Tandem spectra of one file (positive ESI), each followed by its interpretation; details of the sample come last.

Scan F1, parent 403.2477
[205.049,100] (C11H9O4+ (loss of C13H26O))
[206.052,13]
[219.100,6] (C13H15O3+ (loss of C11H20O2))
[261.112,47] (C15H17O4+ (loss of C9H18O))
[262.116,8]
[279.122,6] (C15H19O5+ (loss of C9H16))
-> Ion C24H35O5+, likely [M+H]+ of C24H34O5; structure open. Elutes at 7.1 min.

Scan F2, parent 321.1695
[127.075,12] (C7H11O2+ (loss of C11H14O3))
[139.038,100] (C7H7O3+ (loss of C11H18O2))
[140.042,6]
[163.038,19] (C9H7O3+ (loss of C9H18O2))
[165.018,87] (C8H5O4+ (loss of C10H20O))
[166.021,7]
[181.049,42] (C9H9O4+ (loss of C9H16O))
[183.028,10] (C8H7O5+ (loss of C10H18))
[221.080,20] (C12H13O4+ (loss of C6H12O))
[265.106,14] (C14H17O5+ (loss of C4H8))
-> Ion C18H25O5+, likely [M+H]+ of C18H24O5; structure open. Elutes at 6.6 min.

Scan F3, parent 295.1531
[151.040,5]
[167.032,4] (C8H7O4+ (loss of C8H16O))
[175.075,13] (C11H11O2+ (loss of C5H12O3))
[177.015,5]
[179.032,12] (C9H7O4+ (loss of C7H16O))
[179.071,13] (C10H11O3+ (loss of C6H12O2))
[181.013,5] (C8H5O5+ (loss of C8H18))
[183.029,5] (C8H7O5+ (loss of C8H16))
[195.026,4]
[203.070,13]
[221.080,100] (C12H13O4+ (loss of C4H10O))
[222.083,9]
[239.091,53] (C12H15O5+ (loss of C4H8))
[240.093,5]
-> Ion C16H23O5+, likely [M+H]+ of C16H22O5; structure open. Elutes at 7.1 min.

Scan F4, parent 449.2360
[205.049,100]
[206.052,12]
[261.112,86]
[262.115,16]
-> Unknown. Elutes at 6.8 min.

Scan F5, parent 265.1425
[121.063,10] (C8H9O+ (loss of C7H12O3))
[135.078,6]
[139.038,45] (C7H7O3+ (loss of C8H14O))
[145.062,6]
[149.057,14]
[153.059,5]
[163.037,11] (C9H7O3+ (loss of C6H14O))
[163.077,29]
[165.016,7]
[167.033,9] (C8H7O4+ (loss of C7H14))
[173.058,10]
[179.033,9] (C9H7O4+ (loss of C6H14))
[181.046,12]
[191.069,100] (C11H11O3+ (loss of C4H10O))
[192.074,10]
[209.080,37] (C11H13O4+ (loss of C4H8))
[210.084,6]
-> Ion C15H21O4+, likely [M+H]+ of C15H20O4; structure open. Elutes at 6.6 min.
Candidates for C15H20O4 [M+H]+, with the chance of each: Hulupinic acid, CC(C)=CCC1(CC=C(C)C)C(=O)C(O)=C(O)C1=O: 13% | CC(C)=CCc1c(O)cc(O)c(C(=O)C(C)C)c1O: 7% | none of these: 80%

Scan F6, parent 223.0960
[91.054,10] (C7H7+ (loss of C5H8O4))
[107.050,10] (C7H7O+ (loss of C5H8O3))
[109.064,16] (C7H9O+ (loss of C5H6O3))
[121.064,10] (C8H9O+ (loss of C4H6O3))
[131.085,19] (C10H11+ (loss of C2H4O4))
[135.043,21] (C8H7O2+ (loss of C4H8O2))
[135.082,11]
[151.038,34] (C8H7O3+ (loss of C4H8O))
[159.080,15] (C11H11O+ (loss of CH2O2 + H2O))
[162.068,15]
[163.039,100] (C9H7O3+ (loss of C3H8O))
[163.074,46] (C10H11O2+ (loss of C2H4O2))
[165.016,10] (C8H5O4+ (loss of C4H10))
[176.043,9]
[177.091,19] (C11H13O2+ (loss of CH2O2))
[187.074,14] (C12H11O2+ (loss of 2 H2O))
[190.062,40]
[205.085,61] (C12H13O3+ (loss of H2O))
-> Composition C12H15O4+; not identified further. Elutes at 6.9 min.

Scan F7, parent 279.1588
[163.039,19] (C9H7O3+ (loss of C7H16O))
[163.075,20] (C10H11O2+ (loss of C6H12O2))
[177.091,7] (C11H13O2+ (loss of C5H10O2))
[187.075,6]
[190.062,5]
[205.085,100] (C12H13O3+ (loss of C4H10O))
[206.089,11]
[223.096,51] (C12H15O4+ (loss of C4H8))
[224.099,6]
-> Ion C16H23O4+, likely [M+H]+ of C16H22O4; structure open. Elutes at 6.9 min.
Candidates for C16H22O4 [M+H]+, with the chance of each: CCC(C)C(=O)c1c(O)cc(O)c2c1OC(C)(C)CC2: 16% | CC(C)=CCc1c(O)cc(O)c(C(=O)CC(C)C)c1O: 11% | CCC(C)C(=O)c1c(O)cc(O)c(CC=C(C)C)c1O: 10% | CCCCC(=O)c1c(O)cc(O)c2c1OC(C)(C)CC2: 7% | CCC(C)C(=O)c1c(O)cc2c(c1O)CCC(C)(C)O2: 4% | none of these: 52%

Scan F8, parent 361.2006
[147.079,23] (C10H11O+)
[149.133,18]
[161.059,21] (C10H9O2+)
[175.075,26] (C11H11O2+ (loss of C10H18O3))
[181.013,51] (C8H5O5+ (loss of C13H24))
[189.091,25] (C12H13O2+ (loss of C9H16O3))
[189.127,28] (C13H17O+ (loss of C8H12O4))
[199.109,17] (C14H15O+ (loss of C7H14O4))
[217.089,25]
[217.122,93] (C14H17O2+ (loss of C7H12O3))
[221.081,25] (C12H13O4+ (loss of C9H16O))
[235.133,33] (C14H19O3+ (loss of C7H10O2))
[237.074,100] (C12H13O5+ (loss of C9H16))
[259.133,47] (C16H19O3+ (loss of C5H10O2))
[301.142,16] (C18H21O4+ (loss of C3H8O))
[325.179,30] (C21H25O3+ (loss of 2 H2O))
[343.193,20]
[361.199,64] (C21H29O5+ (precursor))
-> Composition C21H29O5+; not identified further. Likely class: Prenol lipids. Elutes at 7.0 min.

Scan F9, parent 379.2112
[175.075,13] (C11H11O2+)
[179.069,18] (C10H11O3+)
[193.085,9] (C11H13O3+ (loss of C10H18O3))
[203.071,23] (C12H11O3+ (loss of C9H20O3))
[205.048,24] (C11H9O4+ (loss of C10H22O2))
[207.065,14] (C11H11O4+ (loss of C10H20O2))
[209.081,11] (C11H13O4+ (loss of C10H18O2))
[217.123,9] (C14H17O2+ (loss of C7H14O4))
[221.081,100] (C12H13O4+ (loss of C9H18O2))
[222.084,15]
[229.087,21]
[239.090,50] (C12H15O5+ (loss of C9H16O))
[247.097,42] (C14H15O4+ (loss of C7H16O2))
[259.132,12] (C16H19O3+ (loss of C5H12O3))
[261.113,14] (C15H17O4+ (loss of C6H14O2))
[269.116,10]
[277.143,11] (C16H21O4+ (loss of C5H10O2))
[287.127,13]
-> Ion C21H31O6+, likely [M+H]+ of C21H30O6; structure open. Elutes at 6.7 min.

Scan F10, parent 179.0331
[80.025,11]
[83.012,6] (C4H3O2+ (loss of C5H4O2))
[92.996,47]
[95.011,5] (C5H3O2+ (loss of C4H4O2))
[95.047,11] (C6H7O+ (loss of C3O3))
[105.035,6]
[107.012,6]
[108.020,45]
[113.021,12]
[119.013,5]
[121.027,9] (C7H5O2+ (loss of C2H2O2))
[123.044,8] (C7H7O2+ (loss of C2O2))
[125.021,5]
[136.016,27]
[147.005,5]
[151.038,36] (C8H7O3+ (loss of CO))
[161.023,16] (C9H5O3+ (loss of H2O))
[179.033,100] (C9H7O4+ (precursor))
-> Composition C9H7O4+; not identified further. Elutes at 6.8 min.

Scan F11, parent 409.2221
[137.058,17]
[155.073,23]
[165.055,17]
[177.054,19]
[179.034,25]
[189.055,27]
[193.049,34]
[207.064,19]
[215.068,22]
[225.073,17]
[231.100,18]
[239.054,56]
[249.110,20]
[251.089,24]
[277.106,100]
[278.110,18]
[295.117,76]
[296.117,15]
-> No confident match or formula. Elutes at 6.6 min.

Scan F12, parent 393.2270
[155.033,18] (C7H7O4+)
[167.033,50] (C8H7O4+)
[168.036,5]
[181.012,82] (C8H5O5+)
[182.015,8]
[197.043,5] (C9H9O5+ (loss of C13H24O))
[199.023,34] (C8H7O6+ (loss of C14H26))
[203.070,6] (C12H11O3+ (loss of C10H22O3))
[205.086,5] (C12H13O3+ (loss of C10H20O3))
[209.080,6] (C11H13O4+ (loss of C11H20O2))
[221.080,6] (C12H13O4+ (loss of C10H20O2))
[223.096,21] (C12H15O4+ (loss of C10H18O2))
[229.086,7]
[233.080,22] (C13H13O4+ (loss of C9H20O2))
[237.075,8] (C12H13O5+ (loss of C10H20O))
[247.096,20] (C14H15O4+ (loss of C8H18O2))
[251.091,100] (C13H15O5+ (loss of C9H18O))
[252.094,15]
-> Ion C22H33O6+, likely [M+H]+ of C22H32O6; structure open. Elutes at 6.9 min.

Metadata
Source given for the study: food metagenome
Acquired on: maXis
This injection: setting: solid material, frozen; material: Grain_mixtures_zoo_foods_other_plant; extract: ethanol-water (19:1); method: C18 reverse phase UHPLC, ESI positive, Bruker maXis impact HD; food category: food_source_plant
Project: GFOP - Food - Beverage - Data set 1
